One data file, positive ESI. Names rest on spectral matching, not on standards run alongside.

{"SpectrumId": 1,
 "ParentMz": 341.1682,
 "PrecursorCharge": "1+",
 "msms": [[341.168, 100, "C16H25N2O6+ (precursor)"], [144.081, 94, "C10H10N+"], [84.081, 75, "C5H10N+"], [70.065, 69, "C4H8N+"], [156.076, 45], [86.096, 40, "C5H12N+"], [116.070, 38, "C5H10NO2+"], [110.071, 34], [72.081, 25, "C4H10N+"], [58.066, 19, "C3H8N+"], [130.086, 16, "C6H12NO2+"], [129.102, 16, "C6H13N2O+"], [84.045, 12, "C4H6NO+"], [211.106, 12]]}
Annotation: Ion formula C16H25N2O6+; adduct and structure open. (p = 0.93). RT 99 s.
Ranked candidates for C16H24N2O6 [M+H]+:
- Miridesap, O=C(O)C1CCCN1C(=O)CCCCC(=O)N1CCCC1C(=O)O 11%
- not listed 89%

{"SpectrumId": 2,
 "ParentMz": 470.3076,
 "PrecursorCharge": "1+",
 "msms": [[470.308, 100, "C21H40N7O5+ (precursor)"], [239.150, 76, "C11H19N4O2+"], [70.065, 57, "C4H8N+"], [116.070, 53, "C5H10NO2+"], [84.081, 53, "C5H10N+"], [72.081, 52, "C4H10N+"], [256.176, 30, "C11H22N5O2+"], [86.096, 27, "C5H12N+"], [110.071, 24, "C5H8N3+"], [84.044, 17, "C4H6NO+"], [130.086, 16, "C6H12NO2+"], [240.154, 14], [129.102, 13, "C6H13N2O+"], [120.081, 10, "C8H10N+"]]}
Annotation: Likely formula C21H39N7O5 ([M+H]+, ion C21H40N7O5+). (p = 0.96). RT 100 s.
Ranked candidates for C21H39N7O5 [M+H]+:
- CC(C)C(N)C(=O)NC(CCCNC(=N)N)C(=O)NC(C(=O)N1CCCC1C(=O)O)C(C)C (in silico) 15%
- not listed 85%

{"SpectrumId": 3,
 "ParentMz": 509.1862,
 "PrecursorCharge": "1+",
 "msms": [[136.076, 100, "C8H10NO+"], [116.071, 46, "C5H10NO2+"], [70.065, 34, "C4H8N+"], [84.081, 29, "C5H10N+"], [72.081, 24, "C4H10N+"], [86.096, 20, "C5H12N+"], [231.059, 10], [110.071, 10, "C5H8N3+"], [129.102, 8, "C6H13N2O+"], [130.086, 8, "C6H12NO2+"], [130.050, 7, "C5H8NO3+"], [84.044, 7, "C4H6NO+"], [137.079, 7], [464.245, 5]]}
Annotation: Likely formula C22H28N4O10 ([M+H]+, ion C22H29N4O10+). (p = 0.94). RT 102 s.
Ranked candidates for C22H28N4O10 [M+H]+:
- NC(CC(=O)O)C(=O)NC(CC(=O)O)C(=O)NC(Cc1ccc(O)cc1)C(=O)N1CCCC1C(=O)O (in silico) 19%
- not listed 81%

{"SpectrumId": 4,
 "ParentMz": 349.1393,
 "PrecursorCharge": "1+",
 "msms": [[84.081, 100, "C5H10N+"], [70.065, 87, "C4H8N+"], [86.097, 70, "C5H12N+"], [116.071, 64, "C5H10NO2+"], [332.110, 39, "C17H18NO6+ (loss of NH3)"], [331.128, 38, "C17H19N2O5+ (loss of H2O)"], [349.140, 38, "C17H21N2O6+ (precursor)"], [72.081, 38, "C4H10N+"], [156.080, 32, "C11H10N+"], [120.080, 28, "C8H10N+"], [129.102, 25, "C6H13N2O+"], [202.086, 25, "C12H12NO2+"], [173.128, 23], [130.086, 22, "C6H12NO2+"]]}
Annotation: Likely formula C17H20N2O6 ([M+H]+, ion C17H21N2O6+). (p = 0.85). RT 104 s.

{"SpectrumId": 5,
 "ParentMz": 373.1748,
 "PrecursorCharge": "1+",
 "msms": [[72.081, 100, "C4H10N+"], [89.107, 98, "C4H13N2+"], [285.075, 42, "C16H13O5+ (loss of C4H12N2)"], [84.081, 33, "C5H10N+"], [86.096, 31, "C5H12N+"], [70.065, 29, "C4H8N+"], [179.034, 24, "C9H7O4+"], [116.071, 21, "C5H10NO2+"], [107.049, 16, "C7H7O+"], [129.102, 12, "C6H13N2O+"], [373.179, 8, "C20H25N2O5+ (precursor)"], [84.044, 8, "C4H6NO+"], [130.086, 8, "C6H12NO2+"], [286.078, 7]]}
Annotation: Likely formula C20H24N2O5 ([M+H]+, ion C20H25N2O5+). (p = 0.93). RT 109 s.
Ranked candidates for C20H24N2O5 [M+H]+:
- NCCCCNCc1c(O)cc2c(c1O)C(=O)CC(c1ccc(O)cc1)O2 (in silico) 12%
- not listed 88%

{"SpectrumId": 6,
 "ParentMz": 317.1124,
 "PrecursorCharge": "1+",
 "msms": [[299.102, 100, "C16H15N2O4+ (loss of H2O)"], [170.060, 94, "C11H8NO+"], [84.081, 90, "C5H10N+"], [86.096, 88], [70.065, 65, "C4H8N+"], [116.070, 63, "C5H10NO2+"], [317.112, 56, "C16H17N2O5+ (precursor)"], [159.113, 54], [173.128, 48], [72.081, 48, "C4H10N+"], [195.091, 36, "C13H11N2+"], [129.102, 30], [300.106, 18], [130.086, 17, "C6H12NO2+"]]}
Annotation: Level 4: C16H17N2O5+. RT 111 s.

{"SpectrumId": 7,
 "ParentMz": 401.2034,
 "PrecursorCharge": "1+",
 "msms": [[86.096, 100, "C5H12N+"], [116.070, 69, "C5H10NO2+"], [70.065, 46, "C4H8N+"], [84.081, 42, "C5H10N+"], [72.081, 29, "C4H10N+"], [129.102, 14, "C6H13N2O+"], [110.071, 12, "C5H8N3+"], [84.044, 9, "C4H6NO+"], [130.086, 9, "C6H12NO2+"], [258.144, 8, "C11H20N3O4+"], [122.071, 7, "C6H8N3+"], [173.056, 7, "C6H9N2O4+"], [102.055, 6, "C4H8NO2+"], [120.081, 5, "C8H10N+"]]}
Annotation: Likely formula C17H28N4O7 ([M+H]+, ion C17H29N4O7+). (p = 0.95). RT 112 s.

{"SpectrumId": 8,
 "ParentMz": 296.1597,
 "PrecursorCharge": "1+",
 "msms": [[296.160, 100, "C14H22N3O4+ (precursor)"], [162.102, 18, "C9H12N3+"], [84.081, 16, "C5H10N+"], [70.065, 8, "C4H8N+"], [86.096, 8, "C5H12N+"], [134.096, 6, "C9H12N+"], [120.081, 5, "C8H10N+"], [148.112, 5, "C10H14N+"], [116.070, 5, "C5H10NO2+"], [130.086, 4, "C6H12NO2+"], [72.081, 3, "C4H10N+"], [166.050, 3, "C8H8NO3+"], [197.129, 3, "C10H17N2O2+ (loss of C4H5NO2)"], [211.143, 2, "C11H19N2O2+ (loss of C3H3NO2)"]]}
Annotation: Ion formula C14H22N3O4+; adduct and structure open. (p = 0.93). RT 114 s.
Ranked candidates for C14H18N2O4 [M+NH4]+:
- tyrosyl-proline, NC(Cc1ccc(O)cc1)C(=O)N1CCCC1C(=O)O 15%
- prolyltyrosine, O=C(O)C(Cc1ccc(O)cc1)NC(=O)C1CCCN1 5%
- not listed 80%

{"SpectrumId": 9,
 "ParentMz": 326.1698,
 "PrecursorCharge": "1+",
 "msms": [[183.113, 100, "C9H15N2O2+"], [155.118, 56, "C8H15N2O+"], [70.065, 48, "C4H8N+"], [116.070, 45, "C5H10NO2+"], [84.081, 41, "C5H10N+"], [115.050, 33, "C4H7N2O2+"], [86.096, 28, "C5H12N+"], [326.169, 26, "C15H24N3O5+ (precursor)"], [72.081, 13, "C4H10N+"], [195.065, 10, "C10H11O4+"], [130.086, 10, "C6H12NO2+"], [307.151, 10], [120.081, 10, "C8H10N+"], [184.117, 10]]}
Annotation: Ion formula C15H24N3O5+; adduct and structure open. Likely class: Carboxylic acids and derivatives. (p = 0.94). RT 117 s.

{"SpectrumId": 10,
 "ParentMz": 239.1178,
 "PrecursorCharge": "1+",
 "msms": [[144.081, 100, "C10H10N+ (loss of C5H5NO)"], [239.118, 25, "C15H15N2O+ (precursor)"], [145.084, 11], [84.081, 8, "C5H10N+"], [222.112, 4], [221.107, 4], [120.081, 3], [70.065, 3], [166.086, 2], [86.097, 2]]}
Annotation: Best ion formula, uncertain: C15H15N2O+. (p = 0.62). RT 126 s.
Ranked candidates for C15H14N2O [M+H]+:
- O=c1ccccn1CCc1c[nH]c2ccccc12 (in silico) 11%
- 1-[2-(1H-indol-3-yl)ethyl]pyrrole-2-carbaldehyde, O=Cc1cccn1CCc1c[nH]c2ccccc12 5%
- not listed 84%

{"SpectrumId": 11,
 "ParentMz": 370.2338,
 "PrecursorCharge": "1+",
 "msms": [[370.234, 100, "C18H32N3O5+ (precursor)"], [84.081, 78, "C5H10N+"], [110.071, 52, "C5H8N3+"], [86.096, 52, "C5H12N+"], [70.065, 47, "C4H8N+"], [116.071, 40, "C5H10NO2+"], [156.077, 27, "C6H10N3O2+"], [72.081, 27, "C4H10N+"], [324.228, 22, "C17H30N3O3+ (loss of CH2O2)"], [130.086, 17, "C6H12NO2+"], [129.102, 15, "C6H13N2O+"], [120.081, 15, "C8H10N+"], [84.044, 8, "C4H6NO+"], [136.075, 7, "C8H10NO+"]]}
Annotation: Formula C18H31N3O5 ([M+H]+), rings plus double bonds: 5. No structure assigned. RT 127 s.

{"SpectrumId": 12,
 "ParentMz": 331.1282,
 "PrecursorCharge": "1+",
 "msms": [[173.128, 100], [86.096, 42, "C5H12N+"], [84.081, 33, "C5H10N+"], [201.123, 17], [149.060, 15, "C9H9O2+"], [331.129, 14, "C17H19N2O5+ (precursor)"], [70.065, 14, "C4H8N+"], [268.096, 13, "C16H14NO3+ (loss of CH5NO2)"], [116.071, 11, "C5H10NO2+"], [72.081, 10, "C4H10N+"], [120.081, 6, "C8H10N+"], [128.107, 6, "C7H14NO+"], [87.055, 6, "C3H7N2O+"], [130.086, 5, "C6H12NO2+"]]}
Annotation: Level 4: C17H18N2O5 | [M+H]+. RT 131 s.

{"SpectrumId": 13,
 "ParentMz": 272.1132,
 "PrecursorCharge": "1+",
 "msms": [[209.081, 100, "C11H13O4+ (loss of CH5NO2)"], [237.076, 44, "C12H13O5+ (loss of H2O + NH3)"], [219.065, 44, "C12H11O4+ (loss of 2 H2O + NH3)"], [191.070, 41, "C11H11O3+ (loss of CH7NO3)"], [177.055, 20, "C10H9O3+ (loss of C2H9NO3)"], [210.084, 13], [84.081, 13], [86.096, 9], [70.065, 7], [238.078, 6], [107.049, 6, "C7H7O+"], [192.073, 6], [220.069, 5], [116.070, 4]]}
Annotation: Likely formula C12H14O6 ([M+NH4]+, ion C12H18NO6+). (p = 0.97). RT 139 s.

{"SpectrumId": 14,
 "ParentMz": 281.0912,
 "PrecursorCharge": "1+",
 "msms": [[281.091, 100, "C16H13N2O3+ (precursor)"], [237.102, 14, "C15H13N2O+ (loss of CO2)"], [84.081, 7], [235.086, 5, "C15H11N2O+ (loss of CH2O2)"], [195.092, 4, "C13H11N2+ (loss of C3H2O3)"], [70.065, 3], [236.164, 3], [219.091, 2, "C15H11N2+ (loss of CH2O3)"], [263.080, 2, "C16H11N2O2+ (loss of H2O)"], [238.105, 2], [86.096, 2], [148.112, 2], [222.079, 2, "C14H10N2O+•"], [253.097, 2, "C15H13N2O2+ (loss of CO)"]]}
Annotation: Best ion formula, uncertain: C16H13N2O3+. (p = 0.76). RT 140 s.

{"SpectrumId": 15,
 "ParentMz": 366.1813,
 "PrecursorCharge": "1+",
 "msms": [[366.181, 100, "C21H24N3O3+ (precursor)"], [84.081, 28, "C5H10N+"], [195.092, 26, "C13H11N2+"], [86.097, 17, "C5H12N+"], [130.086, 12, "C6H12NO2+"], [126.091, 6, "C7H12NO+"], [70.065, 5, "C4H8N+"], [324.171, 5, "C19H22N3O2+ (loss of C2H2O)"], [116.071, 4, "C5H10NO2+"], [196.095, 4], [322.191, 4, "C20H24N3O+ (loss of CO2)"], [72.081, 3, "C4H10N+"], [128.107, 3, "C7H14NO+"], [120.081, 3, "C8H10N+"]]}
Annotation: Likely formula C21H23N3O3 ([M+H]+, ion C21H24N3O3+). (p = 0.97). RT 141 s.

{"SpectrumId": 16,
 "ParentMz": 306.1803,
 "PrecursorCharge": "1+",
 "msms": [[306.180, 100, "C16H24N3O3+ (precursor)"], [289.154, 33, "C16H21N2O3+ (loss of NH3)"], [164.071, 28, "C9H10NO2+"], [84.081, 28, "C5H10N+"], [180.102, 24, "C10H14NO2+"], [167.082, 19, "C8H11N2O2+"], [138.091, 17, "C8H12NO+"], [70.065, 17, "C4H8N+"], [86.096, 17, "C5H12N+"], [211.133, 16, "C12H19O3+ (loss of C4H5N3)"], [235.132, 15, "C14H19O3+ (loss of C2H5N3)"], [116.071, 12, "C5H10NO2+"], [253.142, 11, "C12H19N3O3+•"], [149.071, 9, "C8H9N2O+"]]}
Annotation: Best ion formula, uncertain: C16H24N3O3+. (p = 0.53). RT 141 s.

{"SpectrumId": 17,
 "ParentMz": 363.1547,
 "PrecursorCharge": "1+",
 "msms": [[194.081, 100, "C10H12NO3+"], [166.086, 44, "C9H12NO2+"], [152.070, 43, "C8H10NO2+"], [70.065, 20, "C4H8N+"], [84.081, 17, "C5H10N+"], [86.096, 17, "C5H12N+"], [120.081, 16, "C8H10N+"], [363.150, 14, "C18H23N2O6+ (precursor)"], [116.070, 13, "C5H10NO2+"], [303.133, 11, "C16H19N2O4+ (loss of C2H4O2)"], [195.084, 10], [72.081, 10, "C4H10N+"], [345.145, 10, "C18H21N2O5+ (loss of H2O)"], [135.080, 10, "C9H11O+"]]}
Annotation: Likely formula C18H22N2O6 ([M+H]+, ion C18H23N2O6+). (p = 0.78). RT 143 s.

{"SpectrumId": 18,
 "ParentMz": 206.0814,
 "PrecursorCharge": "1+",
 "msms": [[188.070, 100, "C11H10NO2+ (loss of H2O)"], [160.076, 96, "C10H10NO+ (loss of CH2O2)"], [118.065, 85, "C8H8N+ (*c1c[nH]c2ccccc12)"], [146.060, 73, "C9H8NO+ (loss of C2H4O2)"], [130.065, 60, "C9H8N+ indolylmethyl (quinolinium)"], [206.081, 52, "C11H12NO3+ (precursor)"], [161.133, 35], [170.060, 34, "C11H8NO+ (loss of 2 H2O)"], [132.081, 16, "C9H10N+ (*Cc1c[nH]c2ccccc12)"], [189.074, 13], [161.079, 13], [144.081, 13, "C10H10N+ (loss of CH2O3)"], [119.085, 9], [119.068, 8]]}
Annotation: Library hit: Indolelactic acid; C11H11NO3; [M+H]+; O=C(O)C(O)Cc1c[nH]c2ccccc12. A positional isomer or stereoisomer could give the same spectrum. RT 144 s.

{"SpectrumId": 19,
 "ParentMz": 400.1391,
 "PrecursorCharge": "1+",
 "msms": [[285.075, 100, "C16H13O5+"], [179.034, 50, "C9H7O4+"], [116.071, 42, "C5H10NO2+"], [107.049, 29, "C7H7O+"], [286.079, 19], [165.018, 10, "C8H5O4+"], [70.065, 10, "C4H8N+"], [86.096, 10, "C5H12N+"], [183.029, 7, "C8H7O5+"], [72.081, 5, "C4H10N+"], [180.037, 5], [84.081, 5, "C5H10N+"], [400.143, 2, "C21H22NO7+ (precursor)"], [259.081, 2]]}
Annotation: Likely formula C21H21NO7 ([M+H]+, ion C21H22NO7+). (p = 0.98). RT 150 s.

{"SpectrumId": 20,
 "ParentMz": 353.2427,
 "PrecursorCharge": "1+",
 "msms": [[353.243, 100, "C19H33N2O4+ (precursor)"], [84.081, 61, "C5H10N+"], [120.081, 42, "C8H10N+"], [70.065, 29, "C4H8N+"], [116.071, 25, "C5H10NO2+"], [130.086, 23, "C6H12NO2+"], [86.097, 22, "C5H12N+"], [335.232, 20, "C19H31N2O3+ (loss of H2O)"], [188.070, 17, "C11H10NO2+"], [290.210, 14, "C18H28NO2+ (loss of CH5NO2)"], [72.081, 13, "C4H10N+"], [124.075, 12, "C7H10NO+"], [199.083, 11, "C9H13NO4+•"], [180.065, 9, "C9H10NO3+"]]}
Annotation: Best ion formula, uncertain: C19H33N2O4+. (p = 0.57). RT 150 s.

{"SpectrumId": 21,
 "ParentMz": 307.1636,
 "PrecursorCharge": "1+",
 "msms": [[164.071, 100, "C9H10NO2+"], [138.091, 35, "C8H12NO+"], [182.081, 26, "C9H12NO3+"], [152.070, 19, "C8H10NO2+"], [84.081, 10, "C5H10N+"], [165.074, 10], [136.075, 9, "C8H10NO+"], [170.081, 6, "C8H12NO3+"], [126.092, 6, "C7H12NO+"], [86.096, 6, "C5H12N+"], [70.065, 6, "C4H8N+"], [124.075, 5, "C7H10NO+"], [116.070, 4], [265.153, 4]]}
Annotation: Ion formula C16H23N2O4+; adduct and structure open. (p = 0.99). RT 151 s.

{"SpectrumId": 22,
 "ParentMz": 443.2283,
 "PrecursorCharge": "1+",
 "msms": [[443.228, 100, "C23H31N4O5+ (precursor)"], [72.081, 86, "C4H10N+"], [114.103, 85, "C5H12N3+"], [86.096, 83, "C5H12N+"], [70.065, 48, "C4H8N+"], [131.129, 39, "C5H15N4+"], [84.081, 39, "C5H10N+"], [116.071, 39, "C5H10NO2+"], [110.071, 19, "C5H8N3+"], [97.076, 16, "C5H9N2+"], [225.091, 15, "C15H13O2+"], [156.076, 15, "C6H10N3O2+"], [60.056, 12], [129.102, 12, "C6H13N2O+"]]}
Annotation: Likely formula C23H30N4O5 ([M+H]+, ion C23H31N4O5+). (p = 0.91). RT 155 s.

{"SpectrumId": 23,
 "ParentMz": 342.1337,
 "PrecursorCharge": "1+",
 "msms": [[325.106, 100, "C19H17O5+ (loss of NH3)"], [342.134, 99, "C19H20NO5+ (precursor)"], [107.049, 96, "C7H7O+"], [219.065, 43, "C12H11O4+"], [326.110, 21], [84.081, 15, "C5H10N+"], [324.123, 12, "C19H18NO4+ (loss of H2O)"], [70.065, 11, "C4H8N+"], [164.070, 10, "C9H10NO2+"], [205.050, 7, "C11H9O4+"], [108.052, 7], [123.044, 6, "C7H7O2+"], [182.081, 6, "C9H12NO3+"], [220.069, 6]]}
Annotation: Ion formula C19H20NO5+; adduct and structure open. (p = 0.93). RT 159 s.

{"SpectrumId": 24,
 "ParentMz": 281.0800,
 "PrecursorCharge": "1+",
 "msms": [[107.049, 100, "C7H7O+"], [237.091, 33, "C16H13O2+ (loss of CO2)"], [133.065, 31, "C9H9O+"], [187.075, 30], [219.080, 28, "C16H11O+ (loss of CH2O3)"], [263.106, 28], [263.070, 28, "C17H11O3+ (loss of H2O)"], [161.060, 25, "C10H9O2+"], [145.065, 17, "C10H9O+"], [239.107, 14], [238.094, 8], [144.057, 7], [108.052, 7], [264.074, 7]]}
Annotation: Ion formula C17H13O4+; adduct and structure open. (p = 1.00). RT 162 s.

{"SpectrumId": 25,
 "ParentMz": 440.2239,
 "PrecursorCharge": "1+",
 "msms": [[167.070, 100, "C9H11O3+"], [84.081, 47], [70.065, 46], [86.097, 38], [317.149, 30], [116.071, 30], [166.086, 28, "C9H12NO2+"], [150.055, 26, "C8H8NO2+"], [72.081, 21], [163.076, 19, "C10H11O2+"], [193.087, 17, "C11H13O3+"], [110.071, 17], [120.081, 13], [130.086, 12]]}
Annotation: Ion formula C22H34NO8+; adduct and structure open. (p = 1.00). RT 163 s.

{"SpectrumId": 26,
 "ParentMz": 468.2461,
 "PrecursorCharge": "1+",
 "msms": [[156.077, 100, "C6H10N3O2+"], [344.173, 92], [110.071, 83, "C5H8N3+"], [468.247, 27, "C24H35N3NaO5+ (precursor)"], [345.176, 19], [343.165, 18], [285.159, 14], [84.081, 13, "C5H10N+"], [86.096, 8, "C5H12N+"], [70.065, 6, "C4H8N+"], [125.096, 5, "C8H13O+"], [157.081, 5], [180.102, 5, "C10H14NO2+"], [116.070, 5, "C5H10NO2+"]]}
Annotation: Ion formula C24H35N3NaO5+; adduct and structure open. Another ion of the same compound would help confirm this. (p = 0.93). RT 179 s.

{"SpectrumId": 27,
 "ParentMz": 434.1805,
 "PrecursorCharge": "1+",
 "msms": [[107.049, 100, "C7H7O+"], [321.112, 15, "C20H17O4+"], [203.070, 15, "C12H11O3+"], [227.070, 12, "C14H11O3+"], [215.070, 11, "C13H11O3+"], [275.091, 10, "C15H15O5+"], [108.052, 7], [257.080, 7, "C15H13O4+"], [269.081, 7, "C16H13O4+"], [70.065, 6], [291.101, 6, "C19H15O3+"], [185.060, 6, "C12H9O2+"], [84.081, 5], [173.060, 5, "C11H9O2+"]]}
Annotation: Likely formula C22H24O8 ([M+NH4]+, ion C22H28NO8+). (p = 0.97). RT 180 s.

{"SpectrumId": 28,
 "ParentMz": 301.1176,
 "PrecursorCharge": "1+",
 "msms": [[241.097, 100, "C14H13N2O2+ (loss of C2H4O2)"], [283.107, 61, "C16H15N2O3+ (loss of H2O)"], [136.039, 60, "C7H6NO2+"], [255.113, 40, "C15H15N2O2+ (loss of CH2O2)"], [148.076, 35, "C9H10NO+"], [226.074, 25, "C13H10N2O2+•"], [229.098, 19, "C13H13N2O2+ (loss of C3H4O2)"], [242.101, 17], [240.089, 14, "C14H12N2O2+•"], [107.049, 13, "C7H7O+"], [284.113, 13], [213.102, 9, "C13H13N2O+ (loss of C3H4O3)"], [301.115, 9, "C16H17N2O4+ (precursor)"], [84.081, 9, "C5H10N+"]]}
Annotation: Ion formula C16H17N2O4+; adduct and structure open. (p = 1.00). RT 180 s.

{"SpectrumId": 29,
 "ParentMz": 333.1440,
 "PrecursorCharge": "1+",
 "msms": [[283.107, 100, "C16H15N2O3+ (loss of CH6O2)"], [241.097, 88, "C14H13N2O2+ (loss of C3H8O3)"], [301.118, 42, "C16H17N2O4+ (loss of CH4O)"], [255.112, 24, "C15H15N2O2+ (loss of C2H6O3)"], [209.105, 23, "C11H15NO3+•"], [149.060, 22, "C9H9O2+"], [229.097, 21, "C13H13N2O2+"], [284.110, 19], [226.073, 19, "C13H10N2O2+•"], [210.112, 17, "C11H16NO3+"], [242.100, 13], [302.122, 10], [180.102, 9, "C10H14NO2+"], [131.049, 7, "C9H7O+"]]}
Annotation: Likely formula C17H20N2O5 ([M+H]+, ion C17H21N2O5+). (p = 0.93). RT 180 s.

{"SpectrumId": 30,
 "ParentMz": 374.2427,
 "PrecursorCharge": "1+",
 "msms": [[219.174, 100, "C15H23O+"], [156.077, 77, "C6H10N3O2+"], [110.071, 19, "C5H8N3+"], [220.178, 18], [333.062, 15], [130.065, 9, "C9H8N+"], [374.244, 8, "C21H32N3O3+ (precursor)"], [157.081, 5], [232.094, 4], [81.070, 3], [203.143, 3], [334.064, 3], [95.086, 2], [109.101, 2]]}
Annotation: Likely formula C21H31N3O3 ([M+H]+, ion C21H32N3O3+). (p = 0.96). RT 189 s.
Ranked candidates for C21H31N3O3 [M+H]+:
- CC(C)(C)c1cc(CNC(Cc2cnc[nH]2)C(=O)O)cc(C(C)(C)C)c1O (in silico) 20%
- not listed 80%

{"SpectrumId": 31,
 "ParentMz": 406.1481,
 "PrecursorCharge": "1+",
 "msms": [[371.112, 100, "C20H19O7+ (loss of H2O + NH3)"], [149.060, 48, "C9H9O2+"], [203.070, 46, "C12H11O3+"], [195.065, 45, "C10H11O4+"], [161.060, 39, "C10H9O2+"], [311.090, 28, "C18H15O5+ (loss of C2H9NO3)"], [372.116, 24], [353.248, 15], [95.085, 10, "C7H11+"], [150.067, 9], [221.081, 9, "C12H13O4+"], [371.257, 9], [351.231, 8], [81.070, 8, "C6H9+"]]}
Annotation: Likely formula C20H20O8 ([M+NH4]+, ion C20H24NO8+). (p = 0.95). RT 192 s.

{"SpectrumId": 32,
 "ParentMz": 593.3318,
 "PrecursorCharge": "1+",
 "msms": [[345.176, 100, "C14H25N4O6+"], [344.171, 100], [343.165, 27, "C19H23N2O4+"], [346.178, 19], [469.252, 15], [470.259, 10], [286.162, 6], [285.158, 6, "C17H21N2O2+"], [468.249, 3], [272.147, 3], [271.144, 3], [164.070, 3], [471.263, 2], [180.102, 2]]}
Annotation: Likely formula C33H44N4O6 ([M+H]+, ion C33H45N4O6+). Likely class: Tetrapyrroles and derivatives. (p = 0.92). RT 195 s.
Ranked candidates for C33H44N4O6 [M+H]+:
- CCC1=C(C)C(=O)NC1CC1=NC(=Cc2[nH]c(CC3NC(=O)C(CC)C3C)c(C)c2CCC(=O)O)C(CCC(=O)O)=C1C (in silico) 13%
- not listed 87%

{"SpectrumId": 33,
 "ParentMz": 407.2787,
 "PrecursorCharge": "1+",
 "msms": [[179.106, 100, "C11H15O2+"], [353.247, 85, "C24H33O2+ (loss of 3 H2O)"], [389.268, 77, "C24H37O4+ (loss of H2O)"], [167.106, 52, "C10H15O2+"], [159.117, 48, "C12H15+"], [133.101, 48, "C10H13+"], [371.258, 47, "C24H35O3+ (loss of 2 H2O)"], [201.163, 38, "C15H21+"], [105.070, 36, "C8H9+"], [169.086, 35, "C9H13O3+"], [311.236, 29, "C22H31O+ (loss of C2H8O4)"], [107.085, 29, "C8H11+"], [173.132, 29, "C13H17+"], [390.270, 28]]}
Annotation: Likely formula C24H38O5 ([M+H]+, ion C24H39O5+). (p = 0.98). RT 197 s.

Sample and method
Organism: Mus musculus
Acquired on: Q Exactive
Method: C18 UHPLC, Q Exactive, positive mode
Strain: C57BL/6N
Material: feces
Data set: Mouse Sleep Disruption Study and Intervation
Tags: Sleep Disruption
Accession: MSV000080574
